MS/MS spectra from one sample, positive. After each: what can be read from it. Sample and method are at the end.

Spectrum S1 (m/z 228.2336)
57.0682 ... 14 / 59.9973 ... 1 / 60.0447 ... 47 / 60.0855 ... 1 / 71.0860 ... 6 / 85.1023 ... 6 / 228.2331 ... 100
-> Ion C14H30NO+, likely [M+H]+ of C14H29NO; structure open. (p = 0.93). Retention 16.8 min.
Annotated peaks: 228.2331 C14H30NO+ precursor | 71.0860 C5H11+ | 60.0447 C2H6NO+
Ranked candidates for C14H29NO [M+H]+: N-dodecylacetamide, CCCCCCCCCCCCNC(C)=O (48%) | something else (52%)

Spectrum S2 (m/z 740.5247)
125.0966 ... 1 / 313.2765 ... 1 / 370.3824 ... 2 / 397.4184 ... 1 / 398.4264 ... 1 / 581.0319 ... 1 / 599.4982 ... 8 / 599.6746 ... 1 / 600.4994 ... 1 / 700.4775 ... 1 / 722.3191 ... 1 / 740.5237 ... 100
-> PE 36:4, C41H74NO8P, [M+H]+; phosphatidylethanolamine by its class-specific fragments. Retention 17.7 min.
Annotated peaks: 740.5237 C41H75NO8P+ precursor | 125.0966 C8H13O+

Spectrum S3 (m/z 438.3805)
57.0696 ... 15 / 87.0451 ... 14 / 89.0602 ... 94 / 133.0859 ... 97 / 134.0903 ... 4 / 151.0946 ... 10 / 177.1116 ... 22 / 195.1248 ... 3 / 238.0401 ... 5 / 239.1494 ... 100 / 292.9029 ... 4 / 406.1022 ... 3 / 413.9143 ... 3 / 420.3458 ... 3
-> Ion C23H52NO6+, likely [M+NH4]+ of C23H48O6; structure open. Class: Organooxygen compounds. (p = 0.93). Retention 17.7 min.
Annotated peaks: 239.1494 C10H23O6+ | 87.0451 C4H7O2+ | 57.0696 C4H9+
Ranked candidates for C23H48O6 [M+NH4]+: 2-[2-[2-[2-(2-tridecoxyethoxy)ethoxy]ethoxy]ethoxy]ethanol, CCCCCCCCCCCCCOCCOCCOCCOCCOCCO (22%) | CCCCCCCCCCCC(C)OCCOCCOCCOCCOCCO (in silico) (5%) | something else (73%)

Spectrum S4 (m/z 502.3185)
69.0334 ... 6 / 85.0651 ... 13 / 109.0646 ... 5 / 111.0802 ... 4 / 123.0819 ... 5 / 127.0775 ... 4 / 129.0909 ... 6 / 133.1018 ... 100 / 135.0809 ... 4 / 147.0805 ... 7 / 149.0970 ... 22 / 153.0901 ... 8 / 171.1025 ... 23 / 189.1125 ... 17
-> C29H40O6, [M+NH4]+: CCCc1ccc(C2OC(C(O)CO)C3OC(c4ccc(CCC)cc4)OC(CCC)C3O2)cc1 or an isomer (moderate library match). (Benzene and substituted derivatives). Retention 17.1 min.
Annotated peaks: 189.1125 C9H17O4+ | 171.1025 C9H15O3+ | 153.0901 C9H13O2+ | 149.0970 C10H13O+ | 147.0805 C10H11O+ | 133.1018 C10H13+ | 109.0646 C7H9O+ | 85.0651 C5H9O+

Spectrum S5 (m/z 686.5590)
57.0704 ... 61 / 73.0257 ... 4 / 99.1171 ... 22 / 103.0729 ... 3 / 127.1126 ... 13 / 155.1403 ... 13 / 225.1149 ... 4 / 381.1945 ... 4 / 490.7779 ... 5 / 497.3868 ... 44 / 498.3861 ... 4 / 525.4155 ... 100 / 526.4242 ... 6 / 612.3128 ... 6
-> Ion C39H76NO8+, likely [M+NH4]+ of C39H72O8; structure open. (p = 0.97). Retention 16.9 min.
Annotated peaks: 525.4155 C31H57O6+ | 497.3868 C29H53O6+ | 127.1126 C8H15O+ | 99.1171 C7H15+ | 57.0704 C4H9+
Ranked candidates for C39H72O8 [M+NH4]+: CCCCCCCCCC(=O)OCC(COC(=O)C(CC)CCCC)(COC(=O)C(CC)CCCC)COC(=O)C(CC)CCCC (in silico) (13%) | something else (87%)

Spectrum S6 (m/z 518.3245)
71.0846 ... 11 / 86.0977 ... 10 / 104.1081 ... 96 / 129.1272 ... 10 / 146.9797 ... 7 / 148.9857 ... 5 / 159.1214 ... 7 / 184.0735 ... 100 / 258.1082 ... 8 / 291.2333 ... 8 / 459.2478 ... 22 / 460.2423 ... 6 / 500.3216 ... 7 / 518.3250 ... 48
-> Ion formula C24H50NNaO7P+; adduct and structure open. Class: Glycerophospholipids. (p = 1.00). Retention 16.8 min.
Annotated peaks: 518.3250 C24H50NNaO7P+ precursor | 460.2423 C20H40NNaO7P+ loss of C4H10 | 459.2478 C21H41NaO7P+ loss of C3H9N | 129.1272 C8H17O+ | 104.1081 C5H14NO+ | 71.0846 C5H11+

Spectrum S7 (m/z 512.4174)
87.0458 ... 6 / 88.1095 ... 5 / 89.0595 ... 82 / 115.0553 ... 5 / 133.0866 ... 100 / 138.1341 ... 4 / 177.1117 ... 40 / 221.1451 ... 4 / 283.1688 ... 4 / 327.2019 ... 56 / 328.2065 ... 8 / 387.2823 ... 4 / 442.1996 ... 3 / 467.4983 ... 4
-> Ion C26H58NO8+, likely [M+NH4]+ of C26H54O8; structure open. Class: Organooxygen compounds. (p = 0.94). Retention 17.3 min.
Annotated peaks: 327.2019 C14H31O8+ | 177.1117 C8H17O4+ | 133.0866 C6H13O3+ | 115.0553 C9H7+ | 89.0595 C4H9O2+
Ranked candidates for C26H54O8 [M+NH4]+: Dodecylheptaglycol, CCCCCCCCCCCCOCCOCCOCCOCCOCCOCCOCCO (30%) | CCCCCCCCCCC(C)OCCOCCOCCOCCOCCOCCOCCO (in silico) (5%) | something else (65%)

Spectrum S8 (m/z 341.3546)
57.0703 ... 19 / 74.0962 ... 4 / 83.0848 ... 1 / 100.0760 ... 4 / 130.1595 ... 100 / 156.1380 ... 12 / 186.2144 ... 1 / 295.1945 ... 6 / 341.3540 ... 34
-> Ion C21H45N2O+, likely [M+H]+ of C21H44N2O; structure open. Class: Organic carbonic acids and derivatives. (p = 0.99). Retention 17.2 min.
Annotated peaks: 341.3540 C21H45N2O+ precursor | 156.1380 C9H18NO+ | 130.1595 C8H20N+ | 100.0760 C5H10NO+ | 57.0703 C4H9+
Ranked candidates for C21H44N2O [M+H]+: 1,1-dibutyl-3-dodecylurea, CCCCCCCCCCCCNC(=O)N(CCCC)CCCC (48%) | something else (52%)

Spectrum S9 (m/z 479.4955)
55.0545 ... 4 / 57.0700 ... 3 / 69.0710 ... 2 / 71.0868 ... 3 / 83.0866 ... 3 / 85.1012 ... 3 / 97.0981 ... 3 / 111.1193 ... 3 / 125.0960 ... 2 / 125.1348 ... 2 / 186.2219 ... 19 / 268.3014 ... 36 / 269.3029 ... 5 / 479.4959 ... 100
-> Ion C31H63N2O+, likely [M+H]+ of C31H62N2O; structure open. (p = 0.93). Retention 17.7 min.
Annotated peaks: 479.4959 C31H63N2O+ precursor | 268.3014 C18H38N+ | 186.2219 C12H28N+ | 125.0960 C8H13O+ | 85.1012 C6H13+ | 83.0866 C6H11+ | 57.0700 C4H9+ | 55.0545 C4H7+
Ranked candidates for C31H62N2O [M+H]+: CCCCCCCCC=CCCCCCCCCNC(=O)NCCCCCCCCCCCC (in silico) (18%) | something else (82%)

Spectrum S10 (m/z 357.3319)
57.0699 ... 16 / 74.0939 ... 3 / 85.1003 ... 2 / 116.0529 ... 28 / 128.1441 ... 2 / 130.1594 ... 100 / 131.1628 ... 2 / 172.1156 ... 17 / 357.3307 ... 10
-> Ion C21H45N2S+, likely [M+H]+ of C21H44N2S; structure open. Class: Thioureas. (p = 0.96). Retention 17.5 min.
Annotated peaks: 357.3307 C21H45N2S+ precursor | 172.1156 C9H18NS+ | 130.1594 C8H20N+ | 116.0529 C5H10NS+ | 57.0699 C4H9+
Ranked candidates for C21H44N2S [M+H]+: CCCCCCCCCCCCNC(=S)N(CCCC)CCCC (in silico) (22%) | something else (78%)

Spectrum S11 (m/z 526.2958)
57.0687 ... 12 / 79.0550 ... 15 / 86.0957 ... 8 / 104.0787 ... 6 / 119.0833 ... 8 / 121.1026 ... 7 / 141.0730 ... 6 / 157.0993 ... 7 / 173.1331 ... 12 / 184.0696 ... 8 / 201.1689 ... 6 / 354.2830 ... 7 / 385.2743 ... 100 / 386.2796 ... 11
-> Ion formula C27H45NO7P+; adduct and structure open. Class: Glycerophospholipids. (p = 0.98). Retention 17.0 min.
Annotated peaks: 385.2743 C25H37O3+ | 173.1331 C13H17+ | 86.0957 C5H12N+ | 79.0550 C6H7+

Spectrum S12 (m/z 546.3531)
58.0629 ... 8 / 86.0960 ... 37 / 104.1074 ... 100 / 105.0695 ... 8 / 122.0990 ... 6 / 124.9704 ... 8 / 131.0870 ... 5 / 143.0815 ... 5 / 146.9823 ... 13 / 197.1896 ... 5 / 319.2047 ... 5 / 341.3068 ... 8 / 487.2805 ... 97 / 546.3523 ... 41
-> Level 3: C26H54NO7P | [M+Na]+ | LPC 18:0 or isomer. Belongs to lysophosphatidylcholine. Retention 16.9 min.
Annotated peaks: 546.3523 C26H54NNaO7P+ precursor | 487.2805 C23H45NaO7P+ loss of C3H9N | 341.3068 C21H41O3+ | 146.9823 C2H5NaO4P+ | 104.1074 C5H14NO+ | 86.0960 C5H12N+

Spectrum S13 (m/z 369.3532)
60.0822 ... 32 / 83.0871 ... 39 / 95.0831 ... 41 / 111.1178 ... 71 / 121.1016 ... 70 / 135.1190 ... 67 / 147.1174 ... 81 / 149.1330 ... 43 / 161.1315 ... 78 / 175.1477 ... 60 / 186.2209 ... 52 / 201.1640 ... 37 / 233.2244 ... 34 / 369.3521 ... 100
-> Ion formula C27H45+; adduct and structure open. Class: Steroids and steroid derivatives. (p = 0.99). Retention 17.4 min.
Annotated peaks: 369.3521 C27H45+ precursor | 201.1640 C15H21+ | 175.1477 C13H19+ | 161.1315 C12H17+ | 149.1330 C11H17+ | 147.1174 C11H15+ | 121.1016 C9H13+ | 111.1178 C8H15+
Ranked candidates: Cholesterol, CC(C)CCCC(C)C1CCC2C3CC=C4CC(O)CCC4(C)C3CCC12C as [M+H-H2O]+ (7%) | 5alpha-cholest-7-en-3beta-ol, CC(C)CCCC(C)C1CCC2C3=CCC4CC(O)CCC4(C)C3CCC21C as [M+H-H2O]+ (7%) | CC(C)CCCC(C)C1CCC2C3C(O)CC4=CCCCC4(C)C3CCC12C as [M+H-H2O]+ (4%) | CC(C)=CCCC(C)C1CCC2C3CC=C4CCCCC4(C)C3CCC12C as [M+H]+ (4%) | something else (78%)

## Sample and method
Organism: Mus musculus
Instrument: 6545 Q-TOF LC/MS
Preparation in this study: BALF extracted with chloroform-methanol-water (1:3:1); LC-MS/MS on Agilent 6545 Q-TOF, Poroshell 120 SB-C18 column (2.1 x 100 mm, 2.7 um), positive electrospray.
Sample metadata: treatment: IL-4 engineered extracellular vesicles; extract: chloroform-methanol-water (1:3:1); latitude and longitude as deposited: 40.00 N, 83.02 W; material: bronchoalveolar lavage fluid; health: ARDS (acute respiratory distress syndrome)
Title: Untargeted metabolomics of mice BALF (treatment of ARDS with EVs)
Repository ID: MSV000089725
